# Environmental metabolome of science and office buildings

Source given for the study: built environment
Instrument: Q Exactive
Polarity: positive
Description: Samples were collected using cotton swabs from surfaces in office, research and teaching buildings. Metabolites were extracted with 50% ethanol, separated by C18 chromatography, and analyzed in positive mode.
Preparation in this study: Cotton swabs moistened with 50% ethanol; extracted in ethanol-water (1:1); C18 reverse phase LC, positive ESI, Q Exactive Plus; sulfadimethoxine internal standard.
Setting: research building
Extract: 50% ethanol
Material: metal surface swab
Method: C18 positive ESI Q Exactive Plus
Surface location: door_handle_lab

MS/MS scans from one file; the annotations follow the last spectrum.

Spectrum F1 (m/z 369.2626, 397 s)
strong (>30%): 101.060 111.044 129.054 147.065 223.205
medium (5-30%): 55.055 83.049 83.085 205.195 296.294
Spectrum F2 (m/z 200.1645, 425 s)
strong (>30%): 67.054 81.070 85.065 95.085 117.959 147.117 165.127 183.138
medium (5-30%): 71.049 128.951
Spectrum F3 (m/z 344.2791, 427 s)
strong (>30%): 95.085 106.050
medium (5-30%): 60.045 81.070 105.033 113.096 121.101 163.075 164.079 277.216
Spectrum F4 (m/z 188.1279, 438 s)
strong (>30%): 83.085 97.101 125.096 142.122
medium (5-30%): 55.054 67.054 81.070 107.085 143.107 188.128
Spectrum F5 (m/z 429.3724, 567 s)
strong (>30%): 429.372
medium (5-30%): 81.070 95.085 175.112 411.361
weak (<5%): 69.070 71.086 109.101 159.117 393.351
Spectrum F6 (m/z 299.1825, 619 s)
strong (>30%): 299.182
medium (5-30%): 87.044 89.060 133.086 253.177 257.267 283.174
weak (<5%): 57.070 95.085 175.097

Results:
F1 (369.2626): The ion is C21H37O5+.
Assigned peaks: 223.205 C15H27O+; 205.195 C15H25+; 147.065 C6H11O4+; 129.054 C6H9O3+; 111.044 C6H7O2+; 101.060 C5H9O2+; 83.085 C6H11+; 83.049 C5H7O+; 55.055 C4H7+
F2 (200.1645): The ion is C11H22NO2+.
Assigned peaks: 183.138 C11H19O2+ (NH3 lost); 165.127 C11H17O+ (H2O + NH3 lost); 147.117 C11H15+ (2 H2O + NH3 lost); 95.085 C7H11+; 85.065 C5H9O+; 81.070 C6H9+; 71.049 C4H7O+; 67.054 C5H7+
F3 (344.2791): The ion is C19H38NO4+. Likely class: Carboxylic acids and derivatives.
Assigned peaks: 277.216 C18H29O2+ (CH9NO2 lost); 163.075 C10H11O2+; 121.101 C9H13+; 113.096 C7H13O+; 106.050 C3H8NO3+; 105.033 C7H5O+; 95.085 C7H11+; 81.070 C6H9+; 60.045 C2H6NO+
F4 (188.1279): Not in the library, but it fragments like Azelaic acid (O=C(O)CCCCCCCC(=O)O) offset by -0.9840 = +HN -O. So [M+H]+ of C9H17NO3. Probably O replaced by NH (such as acid to amide); the site is not known.
Assigned peaks: 188.128 C9H18NO3+ (precursor); 143.107 C8H15O2+ (CH3NO lost); 142.122 C8H16NO+ (CH2O2 lost); 125.096 C8H13O+ (CH5NO2 lost); 107.085 C8H11+ (CH7NO3 lost); 97.101 C7H13+ (C2H5NO3 lost); 83.085 C6H11+; 81.070 C6H9+; 67.054 C5H7+; 55.054 C4H7+
F5 (429.3724): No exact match. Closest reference: 7-Oxocholesterol, CC(C)CCCC(C)C1CCC2C3C(=O)C=C4CC(O)CCC4(C)C3CCC12C ([M+H]+ 401.3414), shifted by +28.0313 (+C2H4). Ion C29H49O2+, neutral C29H48O2. The formula is firmer than the structure.
Assigned peaks: 429.372 C29H49O2+ (precursor); 411.361 C29H47O+ (H2O lost); 393.351 C29H45+ (2 H2O lost); 175.112 C12H15O+; 159.117 C12H15+; 109.101 C8H13+; 95.085 C7H11+; 81.070 C6H9+; 69.070 C5H9+
F6 (299.1825): Ion C14H28NaO5+, likely [M+Na]+ of C14H28O5; structure open. This ion alone may not settle the call.
Assigned peaks: 299.182 C14H28NaO5+ (precursor); 253.177 C13H26NaO3+ (CH2O2 lost); 175.097 C8H15O4+; 133.086 C6H13O3+; 95.085 C7H11+; 89.060 C4H9O2+; 87.044 C4H7O2+; 57.070 C4H9+
